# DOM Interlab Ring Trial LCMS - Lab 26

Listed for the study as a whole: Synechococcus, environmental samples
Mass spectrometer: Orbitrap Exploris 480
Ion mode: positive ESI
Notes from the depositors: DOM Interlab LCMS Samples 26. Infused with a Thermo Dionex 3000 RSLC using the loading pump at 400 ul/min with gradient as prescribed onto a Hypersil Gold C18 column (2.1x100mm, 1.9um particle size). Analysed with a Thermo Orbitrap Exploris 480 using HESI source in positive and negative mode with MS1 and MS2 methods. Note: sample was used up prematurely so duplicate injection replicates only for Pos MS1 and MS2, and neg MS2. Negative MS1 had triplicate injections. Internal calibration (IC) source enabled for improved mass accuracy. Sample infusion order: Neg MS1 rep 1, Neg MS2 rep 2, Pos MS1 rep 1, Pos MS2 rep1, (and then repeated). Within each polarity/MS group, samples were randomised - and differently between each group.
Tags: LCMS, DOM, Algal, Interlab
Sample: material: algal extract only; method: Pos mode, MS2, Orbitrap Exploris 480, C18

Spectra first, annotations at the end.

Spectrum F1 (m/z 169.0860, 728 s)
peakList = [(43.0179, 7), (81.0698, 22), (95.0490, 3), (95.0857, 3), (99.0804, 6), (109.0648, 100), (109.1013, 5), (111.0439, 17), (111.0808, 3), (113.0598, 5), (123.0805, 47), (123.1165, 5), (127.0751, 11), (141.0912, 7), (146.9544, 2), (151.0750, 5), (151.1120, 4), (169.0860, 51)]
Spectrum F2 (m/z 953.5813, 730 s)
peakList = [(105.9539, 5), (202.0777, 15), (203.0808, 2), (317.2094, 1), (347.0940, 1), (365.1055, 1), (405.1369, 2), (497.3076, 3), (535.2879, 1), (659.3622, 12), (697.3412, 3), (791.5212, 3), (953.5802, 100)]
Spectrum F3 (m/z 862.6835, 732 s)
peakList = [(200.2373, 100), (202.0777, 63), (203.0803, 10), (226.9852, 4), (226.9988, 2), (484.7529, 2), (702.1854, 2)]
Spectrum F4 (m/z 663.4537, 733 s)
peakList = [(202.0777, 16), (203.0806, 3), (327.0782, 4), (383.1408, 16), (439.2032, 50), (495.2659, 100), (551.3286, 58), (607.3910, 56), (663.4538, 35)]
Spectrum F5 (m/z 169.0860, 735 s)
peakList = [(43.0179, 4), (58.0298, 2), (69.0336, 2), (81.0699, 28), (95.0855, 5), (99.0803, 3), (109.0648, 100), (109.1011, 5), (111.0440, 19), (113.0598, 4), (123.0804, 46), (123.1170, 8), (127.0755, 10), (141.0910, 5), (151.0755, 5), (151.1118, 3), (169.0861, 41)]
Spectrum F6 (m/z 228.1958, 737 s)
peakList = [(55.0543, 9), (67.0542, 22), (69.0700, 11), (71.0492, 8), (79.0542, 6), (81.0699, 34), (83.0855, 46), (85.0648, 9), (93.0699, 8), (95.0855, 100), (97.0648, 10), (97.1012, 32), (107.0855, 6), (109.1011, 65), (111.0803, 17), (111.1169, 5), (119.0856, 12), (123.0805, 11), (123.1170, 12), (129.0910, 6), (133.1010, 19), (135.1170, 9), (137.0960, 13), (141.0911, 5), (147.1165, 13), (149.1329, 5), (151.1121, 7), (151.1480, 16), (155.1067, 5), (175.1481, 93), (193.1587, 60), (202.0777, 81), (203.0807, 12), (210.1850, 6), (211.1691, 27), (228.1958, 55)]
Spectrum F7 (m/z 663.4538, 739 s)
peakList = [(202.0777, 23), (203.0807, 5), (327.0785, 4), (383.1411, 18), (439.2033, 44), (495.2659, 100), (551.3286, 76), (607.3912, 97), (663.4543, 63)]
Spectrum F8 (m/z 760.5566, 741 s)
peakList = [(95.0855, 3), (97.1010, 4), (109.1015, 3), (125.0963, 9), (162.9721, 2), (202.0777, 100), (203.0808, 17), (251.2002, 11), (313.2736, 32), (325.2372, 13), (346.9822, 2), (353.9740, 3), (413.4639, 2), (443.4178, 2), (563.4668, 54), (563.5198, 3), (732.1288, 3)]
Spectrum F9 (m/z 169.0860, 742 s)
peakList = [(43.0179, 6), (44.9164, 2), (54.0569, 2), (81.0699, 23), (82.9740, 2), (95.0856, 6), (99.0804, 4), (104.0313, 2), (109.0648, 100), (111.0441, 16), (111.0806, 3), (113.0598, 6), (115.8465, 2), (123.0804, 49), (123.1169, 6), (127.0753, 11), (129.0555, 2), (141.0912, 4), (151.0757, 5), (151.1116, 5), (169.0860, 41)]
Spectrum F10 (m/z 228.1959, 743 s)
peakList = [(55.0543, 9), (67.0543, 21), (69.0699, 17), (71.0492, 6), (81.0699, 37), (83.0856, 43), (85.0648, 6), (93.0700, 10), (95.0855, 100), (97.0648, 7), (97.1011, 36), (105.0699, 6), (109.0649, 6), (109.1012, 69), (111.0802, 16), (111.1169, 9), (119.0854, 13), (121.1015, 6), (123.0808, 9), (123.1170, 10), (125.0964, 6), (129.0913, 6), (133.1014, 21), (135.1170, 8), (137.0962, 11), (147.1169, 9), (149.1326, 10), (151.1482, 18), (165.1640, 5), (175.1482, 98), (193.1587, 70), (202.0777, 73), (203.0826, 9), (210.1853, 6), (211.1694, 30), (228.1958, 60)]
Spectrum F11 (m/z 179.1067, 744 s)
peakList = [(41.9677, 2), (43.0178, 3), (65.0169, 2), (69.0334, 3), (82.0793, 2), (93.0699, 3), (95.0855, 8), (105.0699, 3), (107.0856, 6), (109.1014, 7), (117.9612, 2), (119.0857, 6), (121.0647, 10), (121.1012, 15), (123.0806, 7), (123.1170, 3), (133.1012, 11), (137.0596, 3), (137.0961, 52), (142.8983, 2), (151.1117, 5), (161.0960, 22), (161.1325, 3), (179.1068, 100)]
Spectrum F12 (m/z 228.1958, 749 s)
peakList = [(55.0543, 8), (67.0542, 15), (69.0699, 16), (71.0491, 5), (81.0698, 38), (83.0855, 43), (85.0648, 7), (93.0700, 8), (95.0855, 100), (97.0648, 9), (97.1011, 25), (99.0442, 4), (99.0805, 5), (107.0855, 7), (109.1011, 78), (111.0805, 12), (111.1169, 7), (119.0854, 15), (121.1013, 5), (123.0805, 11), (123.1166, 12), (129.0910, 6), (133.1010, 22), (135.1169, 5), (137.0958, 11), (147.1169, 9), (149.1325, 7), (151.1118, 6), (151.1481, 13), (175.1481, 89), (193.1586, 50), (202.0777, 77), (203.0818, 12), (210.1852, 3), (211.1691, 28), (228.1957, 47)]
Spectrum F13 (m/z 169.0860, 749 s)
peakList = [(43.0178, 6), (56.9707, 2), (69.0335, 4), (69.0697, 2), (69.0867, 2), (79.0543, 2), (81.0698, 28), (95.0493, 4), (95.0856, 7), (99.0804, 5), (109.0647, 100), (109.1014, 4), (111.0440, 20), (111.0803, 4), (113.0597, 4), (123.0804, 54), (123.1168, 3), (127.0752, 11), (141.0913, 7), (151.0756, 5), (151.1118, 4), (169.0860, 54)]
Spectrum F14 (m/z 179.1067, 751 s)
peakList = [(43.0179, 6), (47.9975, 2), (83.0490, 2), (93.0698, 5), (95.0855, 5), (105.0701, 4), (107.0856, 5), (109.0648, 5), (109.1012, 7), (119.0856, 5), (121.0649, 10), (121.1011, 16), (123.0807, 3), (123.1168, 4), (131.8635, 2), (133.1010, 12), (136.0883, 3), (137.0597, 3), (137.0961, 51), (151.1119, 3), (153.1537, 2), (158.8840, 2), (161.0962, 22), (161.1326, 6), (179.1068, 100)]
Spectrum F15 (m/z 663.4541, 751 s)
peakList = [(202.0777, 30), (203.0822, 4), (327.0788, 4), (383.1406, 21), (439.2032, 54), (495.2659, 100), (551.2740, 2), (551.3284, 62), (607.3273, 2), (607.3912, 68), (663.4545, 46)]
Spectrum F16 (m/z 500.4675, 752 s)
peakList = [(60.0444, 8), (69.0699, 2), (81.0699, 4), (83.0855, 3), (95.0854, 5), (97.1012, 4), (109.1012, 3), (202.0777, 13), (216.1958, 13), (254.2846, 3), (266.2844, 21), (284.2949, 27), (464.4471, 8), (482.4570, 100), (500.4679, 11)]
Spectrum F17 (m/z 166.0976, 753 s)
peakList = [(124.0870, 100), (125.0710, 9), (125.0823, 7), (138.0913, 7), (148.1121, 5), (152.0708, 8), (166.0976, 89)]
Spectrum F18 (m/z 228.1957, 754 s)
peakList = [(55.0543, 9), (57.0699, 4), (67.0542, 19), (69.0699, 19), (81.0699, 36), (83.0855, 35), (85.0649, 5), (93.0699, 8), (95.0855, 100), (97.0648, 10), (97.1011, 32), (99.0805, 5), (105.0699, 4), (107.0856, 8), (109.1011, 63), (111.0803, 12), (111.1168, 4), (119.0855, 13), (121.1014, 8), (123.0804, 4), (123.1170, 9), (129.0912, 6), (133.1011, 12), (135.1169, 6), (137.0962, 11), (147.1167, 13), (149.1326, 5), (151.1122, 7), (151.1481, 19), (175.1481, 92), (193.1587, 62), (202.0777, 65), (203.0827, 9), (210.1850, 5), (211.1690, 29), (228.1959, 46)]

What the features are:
F1 (169.0860): Likely formula C9H12O3 ([M+H]+, ion C9H13O3+).
Chance of each structure for C9H12O3 [M+H]+: 3-methyl-2-(3-oxobutyl)-2H-furan-5-one, CC(=O)CCC1OC(=O)C=C1C 0.27 | 3,5-dimethyl-5-(2-oxopropyl)furan-2-one, CC(=O)CC1(C)C=C(C)C(=O)O1 0.14 | CC(=O)CCC1=C(C)COC1=O (in silico) 0.05 | not listed 0.54
Fragment ions: 43.0179 C2H3O+ (loss of C7H10O2) | 81.0698 C6H9+ (loss of C3H4O3) | 99.0804 C6H11O+ (loss of C3H2O2) | 109.0648 C7H9O+ (loss of C2H4O2) | 111.0439 C6H7O2+ (loss of C3H6O) | 113.0598 C6H9O2+ (loss of C3H4O) | 123.0805 C8H11O+ (loss of CH2O2) | 127.0751 C7H11O2+ (loss of C2H2O) | 141.0912 C8H13O2+ (loss of CO) | 151.0750 C9H11O2+ (loss of H2O) | 169.0860 C9H13O3+ precursor
F2 (953.5813): Not annotated.
F3 (862.6835): No annotation.
F4 (663.4537): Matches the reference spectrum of Tris(2,4-di-tert-butylphenyl)phosphate. Formula C42H63O4P, ion [M+H]+, structure CC(C)(C)c1ccc(OP(=O)(Oc2ccc(C(C)(C)C)cc2C(C)(C)C)Oc2ccc(C(C)(C)C)cc2C(C)(C)C)c(C(C)(C)C)c1.
Fragment ions: 383.1408 C22H24O4P+ | 439.2032 C26H32O4P+ | 495.2659 C30H40O4P+ (loss of C12H24) | 551.3286 C34H48O4P+ (loss of C8H16) | 607.3910 C38H56O4P+ (loss of C4H8) | 663.4538 C42H64O4P+ precursor
F5 (169.0860): Likely formula C9H12O3 ([M+H]+, ion C9H13O3+). (p = 0.83).
Chance of each structure for C9H12O3 [M+H]+: 3-methyl-2-(3-oxobutyl)-2H-furan-5-one, CC(=O)CCC1OC(=O)C=C1C 0.27 | 3,5-dimethyl-5-(2-oxopropyl)furan-2-one, CC(=O)CC1(C)C=C(C)C(=O)O1 0.14 | CC(=O)CCC1=C(C)COC1=O (in silico) 0.05 | not listed 0.54
Fragment ions: 43.0179 C2H3O+ (loss of C7H10O2) | 81.0699 C6H9+ (loss of C3H4O3) | 95.0855 C7H11+ (loss of C2H2O3) | 109.0648 C7H9O+ (loss of C2H4O2) | 111.0440 C6H7O2+ (loss of C3H6O) | 123.0804 C8H11O+ (loss of CH2O2) | 127.0755 C7H11O2+ (loss of C2H2O) | 141.0910 C8H13O2+ (loss of CO) | 151.0755 C9H11O2+ (loss of H2O) | 169.0861 C9H13O3+ precursor
F6 (228.1958): The ion is C13H26NO2+.
Fragment ions: 55.0543 C4H7+ (loss of C9H19NO2) | 67.0542 C5H7+ (loss of C8H19NO2) | 69.0700 C5H9+ (loss of C8H17NO2) | 71.0492 C4H7O+ (loss of C9H19NO) | 79.0542 C6H7+ (loss of C7H19NO2) | 81.0699 C6H9+ (loss of C7H17NO2) | 83.0855 C6H11+ (loss of C7H15NO2) | 85.0648 C5H9O+ (loss of C8H17NO) | 93.0699 C7H9+ (loss of C6H17NO2) | 95.0855 C7H11+ (loss of C6H15NO2) | 97.0648 C6H9O+ (loss of C7H17NO) | 97.1012 C7H13+ (loss of C6H13NO2) | 107.0855 C8H11+ (loss of C5H15NO2) | 109.1011 C8H13+ (loss of C5H13NO2) | 111.0803 C7H11O+ (loss of C6H15NO) | 111.1169 C8H15+ (loss of C5H11NO2) | 119.0856 C9H11+ (loss of C4H15NO2) | 123.0805 C8H11O+ (loss of C5H15NO) | 123.1170 C9H15+ (loss of C4H11NO2) | 129.0910 C7H13O2+ (loss of C6H13N) | 133.1010 C10H13+ (loss of C3H13NO2) | 135.1170 C10H15+ (loss of C3H11NO2) | 141.0911 C8H13O2+ (loss of C5H13N) | 147.1165 C11H15+ (loss of C2H11NO2) | 149.1329 C11H17+ (loss of C2H9NO2) | 151.1121 C10H15O+ (loss of C3H11NO) | 151.1480 C11H19+ (loss of C2H7NO2) | 155.1067 C9H15O2+ (loss of C4H11N) | 175.1481 C13H19+ (loss of 2 H2O + NH3) | 193.1587 C13H21O+ (loss of H2O + NH3) | 210.1850 C13H24NO+ (loss of H2O) | 211.1691 C13H23O2+ (loss of NH3) | 228.1958 C13H26NO2+ precursor
F7 (663.4538): [M+H]+, C42H63O4P, CC(C)(C)c1ccc(OP(=O)(Oc2ccc(C(C)(C)C)cc2C(C)(C)C)Oc2ccc(C(C)(C)C)cc2C(C)(C)C)c(C(C)(C)C)c1, Tris(2,4-di-tert-butylphenyl)phosphate [level 2] A positional isomer or stereoisomer could give the same spectrum.
Fragment ions: 383.1411 C22H24O4P+ | 439.2033 C26H32O4P+ | 495.2659 C30H40O4P+ (loss of C12H24) | 551.3286 C34H48O4P+ (loss of C8H16) | 607.3912 C38H56O4P+ (loss of C4H8) | 663.4543 C42H64O4P+ precursor
F8 (760.5566): No annotation.
F9 (169.0860): Likely formula C9H12O3 ([M+H]+, ion C9H13O3+). (p = 0.83).
Chance of each structure for C9H12O3 [M+H]+: 3-methyl-2-(3-oxobutyl)-2H-furan-5-one, CC(=O)CCC1OC(=O)C=C1C 0.27 | 3,5-dimethyl-5-(2-oxopropyl)furan-2-one, CC(=O)CC1(C)C=C(C)C(=O)O1 0.14 | CC(=O)CCC1=C(C)COC1=O (in silico) 0.05 | not listed 0.54
Fragment ions: 43.0179 C2H3O+ (loss of C7H10O2) | 81.0699 C6H9+ (loss of C3H4O3) | 95.0856 C7H11+ (loss of C2H2O3) | 99.0804 C6H11O+ (loss of C3H2O2) | 109.0648 C7H9O+ (loss of C2H4O2) | 111.0441 C6H7O2+ (loss of C3H6O) | 113.0598 C6H9O2+ (loss of C3H4O) | 123.0804 C8H11O+ (loss of CH2O2) | 127.0753 C7H11O2+ (loss of C2H2O) | 141.0912 C8H13O2+ (loss of CO) | 151.0757 C9H11O2+ (loss of H2O) | 169.0860 C9H13O3+ precursor
F10 (228.1959): The ion is C13H26NO2+. (p = 1.00).
Fragment ions: 55.0543 C4H7+ (loss of C9H19NO2) | 67.0543 C5H7+ (loss of C8H19NO2) | 69.0699 C5H9+ (loss of C8H17NO2) | 71.0492 C4H7O+ (loss of C9H19NO) | 81.0699 C6H9+ (loss of C7H17NO2) | 83.0856 C6H11+ (loss of C7H15NO2) | 85.0648 C5H9O+ (loss of C8H17NO) | 93.0700 C7H9+ (loss of C6H17NO2) | 95.0855 C7H11+ (loss of C6H15NO2) | 97.0648 C6H9O+ (loss of C7H17NO) | 97.1011 C7H13+ (loss of C6H13NO2) | 105.0699 C8H9+ (loss of C5H17NO2) | 109.0649 C7H9O+ (loss of C6H17NO) | 109.1012 C8H13+ (loss of C5H13NO2) | 111.0802 C7H11O+ (loss of C6H15NO) | 111.1169 C8H15+ (loss of C5H11NO2) | 119.0854 C9H11+ (loss of C4H15NO2) | 121.1015 C9H13+ (loss of C4H13NO2) | 123.0808 C8H11O+ (loss of C5H15NO) | 123.1170 C9H15+ (loss of C4H11NO2) | 125.0964 C8H13O+ (loss of C5H13NO) | 129.0913 C7H13O2+ (loss of C6H13N) | 133.1014 C10H13+ (loss of C3H13NO2) | 135.1170 C10H15+ (loss of C3H11NO2) | 147.1169 C11H15+ (loss of C2H11NO2) | 149.1326 C11H17+ (loss of C2H9NO2) | 151.1482 C11H19+ (loss of C2H7NO2) | 165.1640 C12H21+ (loss of CH5NO2) | 175.1482 C13H19+ (loss of 2 H2O + NH3) | 193.1587 C13H21O+ (loss of H2O + NH3) | 210.1853 C13H24NO+ (loss of H2O) | 211.1694 C13H23O2+ (loss of NH3) | 228.1958 C13H26NO2+ precursor
F11 (179.1067): The ion is C11H15O2+.
Fragment ions: 43.0178 C2H3O+ (loss of C9H12O) | 69.0334 C4H5O+ (loss of C7H10O) | 93.0699 C7H9+ (loss of C4H6O2) | 95.0855 C7H11+ (loss of C4H4O2) | 105.0699 C8H9+ (loss of C3H6O2) | 107.0856 C8H11+ (loss of C3H4O2) | 109.1014 C8H13+ (loss of C3H2O2) | 119.0857 C9H11+ (loss of C2H4O2) | 121.0647 C8H9O+ (loss of C3H6O) | 121.1012 C9H13+ (loss of C2H2O2) | 123.0806 C8H11O+ (loss of C3H4O) | 123.1170 C9H15+ (loss of C2O2) | 133.1012 C10H13+ (loss of CH2O2) | 137.0596 C8H9O2+ (loss of C3H6) | 137.0961 C9H13O+ (loss of C2H2O) | 151.1117 C10H15O+ (loss of CO) | 161.0960 C11H13O+ (loss of H2O) | 179.1068 C11H15O2+ precursor
F12 (228.1958): The ion is C13H26NO2+.
Fragment ions: 55.0543 C4H7+ (loss of C9H19NO2) | 67.0542 C5H7+ (loss of C8H19NO2) | 69.0699 C5H9+ (loss of C8H17NO2) | 71.0491 C4H7O+ (loss of C9H19NO) | 81.0698 C6H9+ (loss of C7H17NO2) | 83.0855 C6H11+ (loss of C7H15NO2) | 85.0648 C5H9O+ (loss of C8H17NO) | 93.0700 C7H9+ (loss of C6H17NO2) | 95.0855 C7H11+ (loss of C6H15NO2) | 97.0648 C6H9O+ (loss of C7H17NO) | 97.1011 C7H13+ (loss of C6H13NO2) | 99.0805 C6H11O+ (loss of C7H15NO) | 107.0855 C8H11+ (loss of C5H15NO2) | 109.1011 C8H13+ (loss of C5H13NO2) | 111.0805 C7H11O+ (loss of C6H15NO) | 111.1169 C8H15+ (loss of C5H11NO2) | 119.0854 C9H11+ (loss of C4H15NO2) | 121.1013 C9H13+ (loss of C4H13NO2) | 123.0805 C8H11O+ (loss of C5H15NO) | 123.1166 C9H15+ (loss of C4H11NO2) | 129.0910 C7H13O2+ (loss of C6H13N) | 133.1010 C10H13+ (loss of C3H13NO2) | 135.1169 C10H15+ (loss of C3H11NO2) | 147.1169 C11H15+ (loss of C2H11NO2) | 149.1325 C11H17+ (loss of C2H9NO2) | 151.1118 C10H15O+ (loss of C3H11NO) | 151.1481 C11H19+ (loss of C2H7NO2) | 175.1481 C13H19+ (loss of 2 H2O + NH3) | 193.1586 C13H21O+ (loss of H2O + NH3) | 211.1691 C13H23O2+ (loss of NH3) | 228.1957 C13H26NO2+ precursor
F13 (169.0860): Likely formula C9H12O3 ([M+H]+, ion C9H13O3+). (p = 0.83).
Chance of each structure for C9H12O3 [M+H]+: 3-methyl-2-(3-oxobutyl)-2H-furan-5-one, CC(=O)CCC1OC(=O)C=C1C 0.27 | 3,5-dimethyl-5-(2-oxopropyl)furan-2-one, CC(=O)CC1(C)C=C(C)C(=O)O1 0.14 | CC(=O)CCC1=C(C)COC1=O (in silico) 0.05 | not listed 0.54
Fragment ions: 43.0178 C2H3O+ (loss of C7H10O2) | 81.0698 C6H9+ (loss of C3H4O3) | 95.0493 C6H7O+ (loss of C3H6O2) | 95.0856 C7H11+ (loss of C2H2O3) | 99.0804 C6H11O+ (loss of C3H2O2) | 109.0647 C7H9O+ (loss of C2H4O2) | 111.0440 C6H7O2+ (loss of C3H6O) | 113.0597 C6H9O2+ (loss of C3H4O) | 123.0804 C8H11O+ (loss of CH2O2) | 127.0752 C7H11O2+ (loss of C2H2O) | 141.0913 C8H13O2+ (loss of CO) | 151.0756 C9H11O2+ (loss of H2O) | 169.0860 C9H13O3+ precursor
F14 (179.1067): The ion is C11H15O2+. Likely class: Organooxygen compounds.
Fragment ions: 43.0179 C2H3O+ (loss of C9H12O) | 83.0490 C5H7O+ (loss of C6H8O) | 93.0698 C7H9+ (loss of C4H6O2) | 95.0855 C7H11+ (loss of C4H4O2) | 105.0701 C8H9+ (loss of C3H6O2) | 107.0856 C8H11+ (loss of C3H4O2) | 109.0648 C7H9O+ (loss of C4H6O) | 109.1012 C8H13+ (loss of C3H2O2) | 119.0856 C9H11+ (loss of C2H4O2) | 121.0649 C8H9O+ (loss of C3H6O) | 121.1011 C9H13+ (loss of C2H2O2) | 123.0807 C8H11O+ (loss of C3H4O) | 123.1168 C9H15+ (loss of C2O2) | 133.1010 C10H13+ (loss of CH2O2) | 137.0597 C8H9O2+ (loss of C3H6) | 137.0961 C9H13O+ (loss of C2H2O) | 151.1119 C10H15O+ (loss of CO) | 161.0962 C11H13O+ (loss of H2O) | 179.1068 C11H15O2+ precursor
F15 (663.4541): Level 2: Tris(2,4-di-tert-butylphenyl)phosphate | C42H63O4P | [M+H]+ | CC(C)(C)c1ccc(OP(=O)(Oc2ccc(C(C)(C)C)cc2C(C)(C)C)Oc2ccc(C(C)(C)C)cc2C(C)(C)C)c(C(C)(C)C)c1.
Fragment ions: 383.1406 C22H24O4P+ | 439.2032 C26H32O4P+ | 495.2659 C30H40O4P+ (loss of C12H24) | 551.3284 C34H48O4P+ (loss of C8H16) | 607.3912 C38H56O4P+ (loss of C4H8) | 663.4545 C42H64O4P+ precursor
F16 (500.4675): The ion is C30H62NO4+.
Fragment ions: 60.0444 C2H6NO+ | 95.0854 C7H11+ | 216.1958 C12H26NO2+ | 266.2844 C18H36N+ | 284.2949 C18H38NO+ | 464.4471 C30H58NO2+ (loss of 2 H2O) | 482.4570 C30H60NO3+ (loss of H2O) | 500.4679 C30H62NO4+ precursor
F17 (166.0976): Likely formula C8H11N3O ([M+H]+, ion C8H12N3O+).
Chance of each structure for C8H11N3O [M+H]+: N-(2,5-dimethylpyrimidin-4-yl)acetamide, CC(=O)Nc1nc(C)ncc1C (in silico) 0.08 | N-(2,6-dimethylpyrimidin-4-yl)acetamide, CC(=O)Nc1cc(C)nc(C)n1 (in silico) 0.06 | N-(4,6-dimethylpyrimidin-2-yl)acetamide, CC(=O)Nc1nc(C)cc(C)n1 0.06 | not listed 0.80
Fragment ions: 124.0870 C6H10N3+ (loss of C2H2O) | 125.0710 C6H9N2O+ (loss of C2H3N) | 166.0976 C8H12N3O+ precursor
F18 (228.1957): The ion is C13H26NO2+.
Fragment ions: 55.0543 C4H7+ (loss of C9H19NO2) | 57.0699 C4H9+ (loss of C9H17NO2) | 67.0542 C5H7+ (loss of C8H19NO2) | 69.0699 C5H9+ (loss of C8H17NO2) | 81.0699 C6H9+ (loss of C7H17NO2) | 83.0855 C6H11+ (loss of C7H15NO2) | 85.0649 C5H9O+ (loss of C8H17NO) | 93.0699 C7H9+ (loss of C6H17NO2) | 95.0855 C7H11+ (loss of C6H15NO2) | 97.0648 C6H9O+ (loss of C7H17NO) | 97.1011 C7H13+ (loss of C6H13NO2) | 99.0805 C6H11O+ (loss of C7H15NO) | 105.0699 C8H9+ (loss of C5H17NO2) | 107.0856 C8H11+ (loss of C5H15NO2) | 109.1011 C8H13+ (loss of C5H13NO2) | 111.0803 C7H11O+ (loss of C6H15NO) | 111.1168 C8H15+ (loss of C5H11NO2) | 119.0855 C9H11+ (loss of C4H15NO2) | 121.1014 C9H13+ (loss of C4H13NO2) | 123.1170 C9H15+ (loss of C4H11NO2) | 129.0912 C7H13O2+ (loss of C6H13N) | 133.1011 C10H13+ (loss of C3H13NO2) | 135.1169 C10H15+ (loss of C3H11NO2) | 147.1167 C11H15+ (loss of C2H11NO2) | 149.1326 C11H17+ (loss of C2H9NO2) | 151.1122 C10H15O+ (loss of C3H11NO) | 151.1481 C11H19+ (loss of C2H7NO2) | 175.1481 C13H19+ (loss of 2 H2O + NH3) | 193.1587 C13H21O+ (loss of H2O + NH3) | 210.1850 C13H24NO+ (loss of H2O) | 211.1690 C13H23O2+ (loss of NH3) | 228.1959 C13H26NO2+ precursor
